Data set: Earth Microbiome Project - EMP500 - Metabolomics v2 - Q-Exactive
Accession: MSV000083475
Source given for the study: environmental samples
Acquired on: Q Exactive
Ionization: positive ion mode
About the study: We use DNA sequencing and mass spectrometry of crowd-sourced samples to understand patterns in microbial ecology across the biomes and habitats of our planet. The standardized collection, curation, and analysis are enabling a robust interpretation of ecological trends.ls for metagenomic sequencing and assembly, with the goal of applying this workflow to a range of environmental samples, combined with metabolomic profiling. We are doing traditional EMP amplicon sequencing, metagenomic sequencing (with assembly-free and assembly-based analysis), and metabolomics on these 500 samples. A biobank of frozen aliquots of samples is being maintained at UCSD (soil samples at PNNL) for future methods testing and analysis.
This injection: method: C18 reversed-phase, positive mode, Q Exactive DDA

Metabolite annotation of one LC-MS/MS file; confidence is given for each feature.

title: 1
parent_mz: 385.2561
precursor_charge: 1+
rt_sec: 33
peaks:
  70.0654: 29  # C4H8N+
  86.0965: 35  # C5H12N+
  112.0870: 6  # C5H10N3+
  113.0709: 6  # C5H9N2O+
  115.0864: 8  # C5H11N2O+
  116.0705: 16  # C5H10NO2+
  158.0918: 6  # C6H12N3O2+
  175.1191: 17  # C6H15N4O2+
  185.1032: 9  # C7H13N4O2+
  253.1658: 60  # C12H21N4O2+ (loss of C5H12N2O2)
  255.1455: 7  # C11H19N4O3+ (loss of C6H14N2O)
  270.1924: 18  # C12H24N5O2+ (loss of C5H9NO2)
  288.2027: 58  # C12H26N5O3+ (loss of C5H7NO)
  385.2565: 100  # C17H33N6O4+ (precursor)
Assignment: Ion C17H33N6O4+, likely [M+H]+ of C17H32N6O4; structure open.

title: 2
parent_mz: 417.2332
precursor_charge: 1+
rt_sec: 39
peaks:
  70.0654: 10  # C4H8N+
  72.0810: 69  # C4H10N+
  74.0603: 10  # C3H8NO+
  86.0965: 100  # C5H12N+
  116.0705: 19  # C5H10NO2+
  134.0446: 11  # C4H8NO4+
  148.0602: 10  # C5H10NO4+
  173.1282: 11  # C8H17N2O2+
  175.1194: 15  # C6H15N4O2+
  185.1647: 77  # C10H21N2O+
  201.1235: 15  # C9H17N2O3+
  205.0819: 23  # C7H13N2O5+
  213.1596: 32  # C11H21N2O2+
  217.1183: 14  # C9H17N2O4+
Assignment: Ion C18H33N4O7+, likely [M+H]+ of C18H32N4O7; structure open.

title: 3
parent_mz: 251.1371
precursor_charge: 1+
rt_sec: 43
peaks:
  61.9527: 4
  70.0655: 10  # C4H8N+ (loss of C7H12NNaO3)
  72.0815: 6  # C4H10N+ (loss of C7H10NNaO3)
  84.0806: 7  # C5H10N+ (loss of C6H10NNaO3)
  86.0966: 23  # C5H12N+ (loss of C6H8NNaO3)
  97.0049: 4
  110.0714: 14
  129.1020: 5  # C6H13N2O+ (loss of C5H7NaO2)
  138.0526: 76  # C5H9NNaO2+ (loss of C6H11NO)
  154.0838: 36  # C6H13NNaO2+ (loss of C5H7NO)
  178.0858: 9  # C10H12NO2+ (loss of CH8NNaO)
  236.0036: 4
  251.1364: 100  # C11H20N2NaO3+ (precursor)
Assignment: Ion C11H20N2NaO3+, likely [M+Na]+ of C11H20N2O3; structure open.
Chance of each structure for C11H20N2O3 [M+Na]+: Leucylproline, CC(C)CC(N)C(=O)N1CCCC1C(=O)O, p=14% | H-Ile-Pro-OH, CCC(C)C(N)C(=O)N1CCCC1C(=O)O, p=8% | Pro-ile, CCC(C)C(NC(=O)C1CCCN1)C(=O)O, p=6% | not listed, p=72%

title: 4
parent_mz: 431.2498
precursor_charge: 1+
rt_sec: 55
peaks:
  52.9316: 5
  53.0651: 5
  56.9461: 7
  70.0653: 9  # C4H8N+
  72.0811: 100  # C4H10N+
  86.0965: 83  # C5H12N+
  148.0606: 28  # C5H10NO4+
  171.1493: 27  # C9H19N2O+
  185.1649: 57  # C10H21N2O+
  199.1442: 26  # C10H19N2O2+
  213.1601: 35  # C11H21N2O2+
  219.0973: 32  # C8H15N2O5+
  233.1143: 32
Assignment: Ion C19H35N4O7+, likely [M+H]+ of C19H34N4O7; structure open.

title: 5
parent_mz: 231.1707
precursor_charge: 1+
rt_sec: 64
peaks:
  55.0547: 4  # C4H7+ (loss of C7H16N2O3)
  70.0654: 6  # C4H8N+ (loss of C7H15NO3)
  72.0811: 100  # C4H10N+ (loss of C7H13NO3)
  84.9596: 2
  86.0965: 21  # C5H12N+ (loss of C6H11NO3)
  87.0997: 4
  116.0707: 10  # C5H10NO2+ (loss of C6H13NO)
  117.0741: 9
  118.0750: 10
  120.0807: 4
  129.1030: 2  # C6H13N2O+ (loss of C5H10O2)
  132.1019: 5  # C6H14NO2+ (loss of C5H9NO)
  186.0911: 2
  231.1681: 2  # C11H23N2O3+ (precursor)
Assignment: [M+H]+ of C11H22N2O3. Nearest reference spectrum ValylIsoleucine, CCC(C)C(NC(=O)C(N)C(C)C)C(=O)O; the fit is partial, so an isomer is as likely.

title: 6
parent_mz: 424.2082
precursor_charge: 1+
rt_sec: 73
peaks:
  86.0966: 44  # C5H12N+
  136.0757: 100  # C8H10NO+
  148.0602: 11  # C5H10NO4+
  176.9480: 5
  249.1598: 56  # C14H21N2O2+ (loss of C6H9NO5)
  250.1016: 5
  261.1434: 10
  277.1547: 11  # C15H21N2O3+ (loss of C5H9NO4)
  311.1270: 6  # C19H19O4+ (loss of CH11N3O3)
  410.2252: 4
Assignment: Ion C20H30N3O7+, likely [M+H]+ of C20H29N3O7; structure open.
Chance of each structure for C20H29N3O7 [M+H]+: Tyr-Leu-Glu, CC(C)CC(NC(=O)C(N)Cc1ccc(O)cc1)C(=O)NC(CCC(=O)O)C(=O)O, p=49% | Tyr-Ile-Glu, CCC(C)C(NC(=O)C(N)Cc1ccc(O)cc1)C(=O)NC(CCC(=O)O)C(=O)O, p=5% | not listed, p=46%

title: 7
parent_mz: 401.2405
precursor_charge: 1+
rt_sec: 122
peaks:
  70.0654: 32  # C4H8N+
  74.0604: 9  # C3H8NO+
  84.0809: 28  # C5H10N+
  86.0966: 75  # C5H12N+
  114.0555: 8  # C5H8NO2+
  116.0706: 100  # C5H10NO2+
  142.1224: 13  # C8H16NO+
  145.0976: 11  # C6H13N2O2+
  175.1192: 14  # C6H15N4O2+
  187.1079: 61  # C8H15N2O3+
  187.1438: 19  # C9H19N2O2+
  197.1280: 79  # C10H17N2O2+
  215.1384: 13  # C10H19N2O3+ (loss of C8H14N2O3)
  268.1647: 32  # C13H22N3O3+ (loss of C5H11NO3)
Assignment: Ion C18H33N4O6+, likely [M+H]+ of C18H32N4O6; structure open.
Chance of each structure for C18H32N4O6 [M+H]+: CC(C)CC(N)C(=O)NC(C(=O)NC(C)C(=O)N1CCCC1C(=O)O)C(C)O (in silico), p=13% | CCC(C)C(N)C(=O)NC(C(=O)NC(C)C(=O)N1CCCC1C(=O)O)C(C)O (in silico), p=6% | not listed, p=81%

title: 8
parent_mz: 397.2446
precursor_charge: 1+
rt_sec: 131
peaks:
  70.0654: 60  # C4H8N+
  72.0810: 2
  86.0965: 16  # C5H12N+
  87.1000: 2
  91.9177: 1
  112.9235: 1
  116.0706: 18  # C5H10NO2+
  129.1024: 1
  157.1335: 5  # C8H17N2O+
  187.1429: 2
  188.1467: 2
  213.1232: 100  # C10H17N2O3+ (loss of C9H16N2O2)
  284.1610: 2
Assignment: Ion C19H33N4O5+, likely [M+H]+ of C19H32N4O5; structure open. Likely class: Polypeptides.
Chance of each structure for C19H32N4O5 [M+H]+: CC(C)CC(NC(=O)C(C)N)C(=O)N1CCCC1C(=O)N1CCCC1C(=O)O (in silico), p=9% | CCC(C)C(NC(=O)C(C)N)C(=O)N1CCCC1C(=O)N1CCCC1C(=O)O (in silico), p=7% | CC(C)CC(N)C(=O)NC(C)C(=O)N1CCCC1C(=O)N1CCCC1C(=O)O (in silico), p=3% | not listed, p=81%

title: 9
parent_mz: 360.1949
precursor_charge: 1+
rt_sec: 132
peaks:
  70.0655: 33  # C4H8N+
  72.0809: 20  # C4H10N+
  86.0965: 87  # C5H12N+
  104.0527: 13  # C4H10NS+
  116.0705: 100  # C5H10NO2+
  118.0862: 13  # C5H12NO2+
  124.1121: 8  # C8H14N+
  129.1020: 8  # C6H13N2O+
  132.1013: 7  # C6H14NO2+
  169.1335: 74  # C9H17N2O+ (loss of C7H13NO3S)
  197.1286: 7  # C10H17N2O2+ (loss of C6H13NO2S)
  215.1389: 9  # C10H19N2O3+ (loss of C6H11NOS)
  217.1368: 67  # C10H21N2OS+ (loss of C6H9NO3)
  245.1314: 15  # C11H21N2O2S+ (loss of C5H9NO2)
Assignment: Ion C16H30N3O4S+, likely [M+H]+ of C16H29N3O4S; structure open.
Chance of each structure for C16H29N3O4S [M+H]+: Ile-Met-Pro, CCC(C)C(N)C(=O)NC(CCSC)C(=O)N1CCCC1C(=O)O, p=10% | not listed, p=90%

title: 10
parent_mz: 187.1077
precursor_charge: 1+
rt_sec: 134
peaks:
  70.0654: 9  # C4H8N+ (loss of C4H7NO3)
  72.0810: 100  # C4H10N+ (loss of C4H5NO3)
  82.0653: 11  # C5H8N+ (loss of C3H7NO3)
  84.0809: 30  # C5H10N+ (loss of C3H5NO3)
  86.0965: 36  # C5H12N+ (loss of C3H3NO3)
  96.0808: 8  # C6H10N+ (loss of C2H5NO3)
  98.0236: 11  # C4H4NO2+ (loss of C4H11NO)
  116.0704: 23  # C5H10NO2+ (loss of C3H5NO)
  124.0755: 8  # C7H10NO+ (loss of CH5NO2)
  127.0866: 43  # C6H11N2O+ (loss of C2H4O2)
  128.0702: 9  # C6H10NO2+ (loss of C2H5NO)
  129.1018: 10  # C6H13N2O+ (loss of C2H2O2)
  142.0862: 78  # C7H12NO2+ (loss of CH3NO)
  187.1078: 20  # C8H15N2O3+ (precursor)
Assignment: Composition C8H15N2O3+; not identified further. Likely class: Carboxylic acids and derivatives.
Chance of each structure for C8H14N2O3 [M+H]+: 2-(5,5-dimethyl-3-oxopiperazin-2-yl)acetic acid, CC1(C)CNC(CC(=O)O)C(=O)N1, p=14% | not listed, p=86%

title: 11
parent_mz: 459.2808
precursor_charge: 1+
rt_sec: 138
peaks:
  70.0654: 6  # C4H8N+
  72.0810: 100  # C4H10N+
  84.0809: 5  # C5H10N+
  86.0965: 96  # C5H12N+
  116.0706: 7  # C5H10NO2+
  129.1023: 7  # C6H13N2O+
  148.0603: 33  # C5H10NO4+
  171.1491: 36  # C9H19N2O+
  185.1646: 39  # C10H21N2O+
  199.1441: 27  # C10H19N2O2+
  213.1596: 26  # C11H21N2O2+
  247.1288: 33  # C10H19N2O5+
  261.1439: 37  # C11H21N2O5+ (loss of C10H18N2O2)
  312.2287: 7  # C16H30N3O3+ (loss of C5H9NO4)
Assignment: Ion C21H39N4O7+, likely [M+H]+ of C21H38N4O7; structure open.
Chance of each structure for C21H38N4O7 [M+H]+: CCC(C)C(NC(=O)C(NC(=O)C(N)C(C)C)C(C)C)C(=O)NC(CCC(=O)O)C(=O)O, p=14% | CC(C)CC(NC(=O)C(NC(=O)C(N)C(C)C)C(C)C)C(=O)NC(CCC(=O)O)C(=O)O (in silico), p=4% | not listed, p=82%

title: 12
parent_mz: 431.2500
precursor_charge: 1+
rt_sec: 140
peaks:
  70.0654: 3
  72.0810: 19  # C4H10N+
  86.0964: 100  # C5H12N+
  116.0706: 3
  129.1021: 3
  157.1334: 16  # C8H17N2O+
  185.0921: 4  # C8H13N2O3+
  185.1286: 12  # C9H17N2O2+
  185.1644: 16  # C10H21N2O+
  187.1072: 5  # C8H15N2O3+
  199.1802: 6  # C11H23N2O+
  213.1596: 12  # C11H21N2O2+
  219.1337: 9  # C9H19N2O4+
  247.1290: 11  # C10H19N2O5+ (loss of C9H16N2O2)
Assignment: Ion C19H35N4O7+, likely [M+H]+ of C19H34N4O7; structure open. Likely class: Polypeptides.

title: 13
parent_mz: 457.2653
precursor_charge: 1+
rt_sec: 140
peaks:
  70.0654: 17  # C4H8N+
  72.0811: 17  # C4H10N+
  86.0965: 100  # C5H12N+
  116.0706: 34  # C5H10NO2+
  129.1023: 5  # C6H13N2O+
  183.1486: 5  # C10H19N2O+
  185.1647: 27  # C10H21N2O+
  196.0601: 9  # C9H10NO4+
  199.1805: 19  # C11H23N2O+
  213.1592: 24  # C11H21N2O2+
  227.1031: 28  # C10H15N2O4+
  227.1760: 6  # C12H23N2O2+
  231.0975: 18  # C9H15N2O5+
  342.2030: 9  # C16H28N3O5+ (loss of C5H9NO2)
Assignment: Ion C21H37N4O7+, likely [M+H]+ of C21H36N4O7; structure open.
Chance of each structure for C21H36N4O7 [M+H]+: CC(C)CC(NC(=O)C(N)C(C)C)C(=O)NC(CCC(=O)O)C(=O)N1CCCC1C(=O)O (in silico), p=8% | CCC(C)C(NC(=O)C(N)C(C)C)C(=O)NC(CCC(=O)O)C(=O)N1CCCC1C(=O)O (in silico), p=5% | not listed, p=87%

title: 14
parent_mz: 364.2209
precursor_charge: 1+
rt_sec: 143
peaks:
  70.0654: 34  # C4H8N+
  72.0809: 10  # C4H10N+
  74.0603: 7  # C3H8NO+
  86.0965: 29  # C5H12N+
  110.0710: 6  # C5H8N3+
  116.0708: 18  # C5H10NO2+
  120.0806: 9  # C8H10N+
  138.0525: 51  # C5H9NNaO2+
  154.0839: 13  # C6H13NNaO2+
  157.0970: 14  # C7H13N2O2+
  205.1004: 11
  221.1284: 17  # C12H17N2O2+ (loss of C5H14NNaO2)
  267.1678: 62  # C12H24N2NaO3+ (loss of C5H7NO)
  364.2206: 100  # C17H31N3NaO4+ (precursor)
Assignment: Ion C17H31N3NaO4+, likely [M+Na]+ of C17H31N3O4; structure open.
Chance of each structure for C17H31N3O4 [M+Na]+: Ile-Leu-Pro, CCC(C)C(N)C(=O)NC(CC(C)C)C(=O)N1CCCC1C(=O)O, p=6% | Ile-Ile-Pro, CCC(C)C(N)C(=O)NC(C(=O)N1CCCC1C(=O)O)C(C)CC, p=5% | not listed, p=89%

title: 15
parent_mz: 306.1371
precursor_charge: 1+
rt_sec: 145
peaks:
  71.0494: 67  # C4H7O+
  81.0700: 73  # C6H9+
  93.0699: 34  # C7H9+
  95.0855: 55  # C7H11+
  105.0369: 23  # C4H9OS+
  111.0805: 22  # C7H11O+ (loss of C6H13NO4S)
  126.0219: 100  # C2H8NO3S+ (loss of C11H16O2)
  135.1167: 42  # C10H15+ (loss of C3H9NO5S)
  137.1323: 36  # C10H17+ (loss of C3H7NO5S)
  153.1273: 15  # C10H17O+ (loss of C3H7NO4S)
  163.1118: 15  # C11H15O+ (loss of C2H9NO4S)
  181.1221: 18  # C11H17O2+ (loss of C2H7NO3S)
  192.0684: 24  # C7H14NO3S+ (loss of C6H10O2)
  306.1370: 26  # C13H24NO5S+ (precursor)
Assignment: Ion C13H24NO5S+, likely [M+H]+ of C13H23NO5S; structure open.

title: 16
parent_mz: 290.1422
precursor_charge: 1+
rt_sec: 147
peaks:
  67.0545: 8  # C5H7+
  69.0702: 7  # C5H9+
  81.0700: 52  # C6H9+
  95.0855: 22  # C7H11+ (loss of C6H13NO4S)
  105.0699: 8  # C8H9+ (loss of C5H15NO4S)
  107.0855: 8  # C8H11+ (loss of C5H13NO4S)
  109.0647: 5  # C7H9O+ (loss of C6H15NO3S)
  121.1011: 10  # C9H13+ (loss of C4H11NO4S)
  123.1167: 85  # C9H15+ (loss of C4H9NO4S)
  126.0218: 100  # C2H8NO3S+ (loss of C11H16O)
  137.1324: 12  # C10H17+ (loss of C3H7NO4S)
  147.1166: 17  # C11H15+ (loss of C2H9NO4S)
  165.1273: 22  # C11H17O+ (loss of C2H7NO3S)
  290.1420: 38  # C13H24NO4S+ (precursor)
Assignment: Composition C13H24NO4S+; not identified further.

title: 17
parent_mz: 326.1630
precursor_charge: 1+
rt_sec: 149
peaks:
  70.0654: 20  # C4H8N+
  72.0811: 17  # C4H10N+
  81.0700: 35  # C6H9+
  86.0964: 51  # C5H12N+
  95.0855: 16  # C7H11+
  110.0713: 12
  120.0804: 14  # C8H10N+
  123.1167: 66  # C9H15+
  126.0218: 100  # C2H8NO3S+
  137.1322: 14  # C10H17+ (loss of C3H11NO6S)
  141.1272: 25  # C9H17O+ (loss of C4H11NO5S)
  147.1167: 16  # C11H15+ (loss of C2H13NO6S)
  165.1275: 30  # C11H17O+ (loss of C2H11NO5S)
  290.1424: 54  # C13H24NO4S+ (loss of 2 H2O)
Assignment: Ion C13H28NO6S+, likely [M+H]+ of C13H27NO6S; structure open. Likely class: Fatty Acyls.

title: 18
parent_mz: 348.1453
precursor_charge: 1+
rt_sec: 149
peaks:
  70.0653: 2
  72.0810: 2
  81.0700: 2
  86.0963: 3
  120.0807: 2
  123.1168: 2
  141.1271: 3
  148.0037: 100
  173.9830: 5  # C3H5NNaO4S+ (loss of C10H22O2)
  190.0140: 1
  312.1236: 33
  330.0470: 2
  330.1343: 28  # C13H25NNaO5S+ (loss of H2O)
  348.1431: 4  # C13H27NNaO6S+ (precursor)
Assignment: Ion C13H27NNaO6S+, likely [M+Na]+ of C13H27NO6S; structure open. This ion alone may not settle the call.

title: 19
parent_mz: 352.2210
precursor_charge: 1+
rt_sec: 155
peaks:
  70.0653: 2  # C4H8N+
  72.0811: 2  # C4H10N+
  84.0808: 2  # C5H10N+
  86.0965: 3  # C5H12N+
  110.0713: 1  # C5H8N3+
  120.0807: 2  # C8H10N+
  129.1019: 2  # C6H13N2O+
  140.0681: 8  # C5H11NNaO2+
  150.0525: 6  # C6H9NNaO2+
  154.0837: 11  # C6H13NNaO2+ (loss of C10H18N2O2)
  159.1128: 1
  239.1365: 28  # C10H20N2NaO3+ (loss of C6H11NO)
  253.1523: 15  # C11H22N2NaO3+ (loss of C5H9NO)
  352.2206: 100  # C16H31N3NaO4+ (precursor)
Assignment: Ion C16H31N3NaO4+, likely [M+Na]+ of C16H31N3O4; structure open.

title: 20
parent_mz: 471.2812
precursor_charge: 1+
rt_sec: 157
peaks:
  70.0654: 28  # C4H8N+
  72.0810: 12  # C4H10N+
  84.0445: 10  # C4H6NO+
  86.0965: 100  # C5H12N+
  116.0707: 34  # C5H10NO2+
  129.1022: 8  # C6H13N2O+
  148.0601: 7  # C5H10NO4+
  183.1492: 11  # C10H19N2O+
  199.1804: 55  # C11H23N2O+
  211.1439: 9  # C11H19N2O2+
  227.1026: 60  # C10H15N2O4+
  227.1750: 40  # C12H23N2O2+
  245.1137: 6  # C10H17N2O5+
  356.2193: 6
Assignment: Ion C22H39N4O7+, likely [M+H]+ of C22H38N4O7; structure open.

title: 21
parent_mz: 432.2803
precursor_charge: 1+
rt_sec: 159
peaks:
  70.0655: 22
  72.0810: 17
  84.0810: 7
  86.0964: 40
  87.0997: 9
  89.0597: 100  # C4H9O2+
  116.0709: 6
  120.0807: 15
  129.1018: 12
  133.0859: 65  # C6H13O3+
  138.9549: 6
  159.0921: 6
  177.1119: 19  # C8H17O4+
  415.2526: 11  # C18H39O10+ (loss of NH3)
Assignment: Composition C18H42NO10+; not identified further.

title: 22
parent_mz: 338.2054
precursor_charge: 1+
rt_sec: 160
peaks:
  65.9441: 2
  68.0835: 2
  69.0695: 2
  70.0652: 5  # C4H8N+
  72.0811: 4  # C4H10N+
  75.0402: 2
  86.0963: 13  # C5H12N+
  112.0367: 5  # C3H7NNaO2+
  120.0802: 3  # C8H10N+
  128.0706: 3  # C6H10NO2+
  130.9771: 2
  154.0835: 11  # C6H13NNaO2+ (loss of C9H16N2O2)
  225.1209: 64  # C9H18N2NaO3+ (loss of C6H11NO)
  338.2046: 100  # C15H29N3NaO4+ (precursor)
Assignment: Ion C15H29N3NaO4+, likely [M+Na]+ of C15H29N3O4; structure open.

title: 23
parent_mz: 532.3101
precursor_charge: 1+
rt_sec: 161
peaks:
  70.0654: 4  # C4H8N+
  72.0810: 4  # C4H10N+
  86.0967: 10  # C5H12N+
  112.0369: 3  # C3H7NNaO2+
  138.0521: 9  # C5H9NNaO2+
  164.0678: 4  # C7H11NNaO2+
  201.1234: 2  # C9H17N2O3+
  209.0897: 3  # C8H14N2NaO3+
  235.1051: 6  # C10H16N2NaO3+
  248.1730: 2  # C12H23N3NaO+
  292.1998: 5  # C14H27N3NaO2+
  338.2051: 24  # C15H29N3NaO4+ (loss of C10H14N2O2)
  435.2567: 34  # C20H36N4NaO5+ (loss of C5H7NO)
  532.3101: 100  # C25H43N5NaO6+ (precursor)
Assignment: Ion C25H43N5NaO6+, likely [M+Na]+ of C25H43N5O6; structure open. Likely class: Polypeptides.

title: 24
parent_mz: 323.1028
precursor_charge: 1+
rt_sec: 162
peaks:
  53.0396: 2
  70.0653: 9  # C4H8N+
  72.0810: 5
  77.0171: 3
  78.8743: 3
  84.0811: 4
  86.0965: 20
  110.0717: 3
  115.9561: 3
  120.0805: 3  # C8H10N+
  154.1552: 3
  154.9136: 3
  277.0970: 38  # C17H13N2O2+ (loss of CH2O2)
  323.1027: 100  # C18H15N2O4+ (precursor)
Assignment: Best ion formula, uncertain: C18H15N2O4+.

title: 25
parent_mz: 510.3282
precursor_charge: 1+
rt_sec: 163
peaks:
  70.0654: 38  # C4H8N+
  72.0810: 2
  86.0965: 20  # C5H12N+
  116.0705: 14  # C5H10NO2+
  141.1021: 12  # C7H13N2O+
  169.0971: 14  # C8H13N2O2+
  197.1285: 2
  199.1800: 11  # C11H23N2O+
  213.1232: 100  # C10H17N2O3+
  227.1749: 7  # C12H23N2O2+
  284.1602: 12  # C13H22N3O4+
  298.2119: 2
Assignment: Ion C25H44N5O6+, likely [M+H]+ of C25H43N5O6; structure open.

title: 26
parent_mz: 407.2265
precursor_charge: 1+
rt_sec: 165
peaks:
  70.0654: 4  # C4H8N+
  72.0809: 2  # C4H10N+
  84.0809: 3  # C5H10N+
  86.0964: 11  # C5H12N+
  120.0808: 2  # C8H10N+
  129.1021: 10  # C6H13N2O+
  138.0526: 5  # C5H9NNaO2+
  154.0834: 5  # C6H13NNaO2+
  178.0958: 2  # C7H13N3NaO+
  197.0895: 16  # C7H14N2NaO3+
  264.1682: 13  # C12H23N3NaO2+ (loss of C6H9NO3)
  292.1630: 4  # C13H23N3NaO3+ (loss of C5H9NO2)
  310.1735: 50  # C13H25N3NaO4+ (loss of C5H7NO)
  407.2262: 100  # C18H32N4NaO5+ (precursor)
Assignment: Ion C18H32N4NaO5+, likely [M+Na]+ of C18H32N4O5; structure open.

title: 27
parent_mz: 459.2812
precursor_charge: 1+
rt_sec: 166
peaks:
  72.0810: 100  # C4H10N+
  86.0965: 78  # C5H12N+
  89.0596: 12  # C4H9O2+
  102.0549: 10  # C4H8NO2+
  132.1019: 23  # C6H14NO2+
  171.1490: 62  # C9H19N2O+
  197.1281: 30  # C10H17N2O2+
  199.1438: 35  # C10H19N2O2+
  199.1801: 20  # C11H23N2O+
  201.1229: 12  # C9H17N2O3+
  227.1753: 10  # C12H23N2O2+
  229.1176: 15  # C10H17N2O4+
  243.1340: 63  # C11H19N2O4+
  261.1442: 12  # C11H21N2O5+ (loss of C10H18N2O2)
Assignment: Ion C21H39N4O7+, likely [M+H]+ of C21H38N4O7; structure open.
Chance of each structure for C21H38N4O7 [M+H]+: CC(C)CC(NC(=O)C(CCC(=O)O)NC(=O)C(NC(=O)C(N)C(C)C)C(C)C)C(=O)O (in silico), p=13% | CCC(C)C(NC(=O)C(CCC(=O)O)NC(=O)C(NC(=O)C(N)C(C)C)C(C)C)C(=O)O (in silico), p=3% | not listed, p=84%

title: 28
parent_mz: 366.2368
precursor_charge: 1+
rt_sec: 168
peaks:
  70.0653: 4  # C4H8N+
  72.0810: 10  # C4H10N+
  86.0963: 7  # C5H12N+
  110.0715: 3  # C5H8N3+
  120.0807: 3  # C8H10N+
  140.0681: 5  # C5H11NNaO2+
  154.0837: 20  # C6H13NNaO2+
  156.0768: 2  # C6H10N3O2+
  164.0680: 8  # C7H11NNaO2+
  171.1490: 3  # C9H19N2O+ (loss of C8H14NNaO3)
  172.1527: 3
  253.1521: 42  # C11H22N2NaO3+ (loss of C6H11NO)
  267.1675: 3  # C12H24N2NaO3+ (loss of C5H9NO)
  366.2364: 100  # C17H33N3NaO4+ (precursor)
Assignment: Ion C17H33N3NaO4+, likely [M+Na]+ of C17H33N3O4; structure open.

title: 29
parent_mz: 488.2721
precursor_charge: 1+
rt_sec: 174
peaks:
  72.0810: 8  # C4H10N+
  83.0606: 9  # C4H7N2+
  84.0444: 29  # C4H6NO+
  86.0965: 64  # C5H12N+
  101.0709: 59  # C4H9N2O+
  132.1018: 13  # C6H14NO2+
  156.1022: 9  # C8H14NO2+
  197.1279: 24  # C10H17N2O2+
  201.1230: 100  # C9H17N2O3+
  229.1180: 18  # C10H17N2O4+
  242.1496: 65  # C11H20N3O3+
  243.1337: 47  # C11H19N2O4+
  260.1602: 22  # C11H22N3O4+
  357.1763: 13  # C15H25N4O6+ (loss of C6H13NO2)
Assignment: Ion C21H38N5O8+, likely [M+H]+ of C21H37N5O8; structure open.

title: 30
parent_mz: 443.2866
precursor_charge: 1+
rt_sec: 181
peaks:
  70.0654: 10  # C4H8N+
  72.0810: 4
  74.0604: 2
  86.0965: 100  # C5H12N+
  101.0712: 2
  116.0706: 27  # C5H10NO2+
  120.0811: 3
  142.1225: 2
  187.1441: 34  # C9H19N2O2+
  197.0905: 2
  197.1284: 19  # C10H17N2O2+
  215.1391: 25  # C10H19N2O3+
  229.1548: 13  # C11H21N2O3+
  310.2125: 11  # C16H28N3O3+ (loss of C5H11NO3)
Assignment: Ion C21H39N4O6+, likely [M+H]+ of C21H38N4O6; structure open.
Chance of each structure for C21H38N4O6 [M+H]+: CCC(C)C(NC(=O)C(N)C(C)O)C(=O)NC(C(=O)N1CCCC1C(=O)O)C(C)CC (in silico), p=7% | CCC(C)C(NC(=O)C(N)C(C)O)C(=O)NC(CC(C)C)C(=O)N1CCCC1C(=O)O (in silico), p=4% | not listed, p=89%

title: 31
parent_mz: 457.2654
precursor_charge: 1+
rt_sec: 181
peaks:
  58.0656: 4  # C3H8N+
  70.0655: 35  # C4H8N+
  72.0814: 11  # C4H10N+
  86.0965: 100  # C5H12N+
  116.0707: 26  # C5H10NO2+
  120.0812: 5  # C8H10N+
  160.0348: 7  # C4H6N3O4+
  183.1145: 4
  201.1240: 17  # C9H17N2O3+
  213.0878: 6  # C9H13N2O4+
  229.1182: 23  # C10H17N2O4+
  229.1544: 9  # C11H21N2O3+
  419.1872: 4
  419.3918: 5
Assignment: Ion C21H37N4O7+, likely [M+H]+ of C21H36N4O7; structure open.

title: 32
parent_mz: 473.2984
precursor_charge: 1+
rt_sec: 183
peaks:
  70.0654: 19  # C4H8N+
  72.0811: 27  # C4H10N+
  86.0965: 100  # C5H12N+
  116.0713: 6  # C5H10NO2+
  132.1019: 13  # C6H14NO2+
  185.1651: 45  # C10H21N2O+
  197.1291: 27  # C10H17N2O2+
  201.1231: 10  # C9H17N2O3+
  213.1238: 7  # C10H17N2O3+
  213.1598: 22  # C11H21N2O2+
  227.1749: 6  # C12H23N2O2+
  243.1339: 53  # C11H19N2O4+
  261.1439: 7  # C11H21N2O5+
  342.2022: 7  # C16H28N3O5+ (loss of C6H13NO2)
Assignment: Ion C22H41N4O7+, likely [M+H]+ of C22H40N4O7; structure open.

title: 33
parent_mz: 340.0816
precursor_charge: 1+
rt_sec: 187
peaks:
  86.0963: 6
  140.0492: 6  # C10H6N+
  172.0392: 11  # C10H6NO2+ (loss of C8H8O4)
  204.0805: 11  # C15H10N+ (loss of C3H4O6)
  205.0648: 3
  222.0923: 3
  223.0753: 100  # C15H11O2+ (loss of C3H3NO4)
  232.0759: 22  # C16H10NO+ (loss of C2H4O5)
  248.0703: 5  # C16H10NO2+ (loss of C2H4O4)
  250.0862: 57  # C16H12NO2+ (loss of C2H2O4)
  266.0804: 4
  312.0868: 26  # C17H14NO5+ (loss of CO)
  322.0708: 48  # C18H12NO5+ (loss of H2O)
  340.0817: 45  # C18H14NO6+ (precursor)
Assignment: Ion C18H14NO6+, likely [M+H]+ of C18H13NO6; structure open.
Chance of each structure for C18H13NO6 [M+H]+: O=C(O)c1ccc2c(c1)C(=O)N(C(Cc1ccccc1)C(=O)O)C2=O, p=19% | 3,4-bis(4-hydroxyphenyl)-1H-pyrrole-2,5-dicarboxylic acid, O=C(O)c1[nH]c(C(=O)O)c(-c2ccc(O)cc2)c1-c1ccc(O)cc1, p=10% | not listed, p=71%
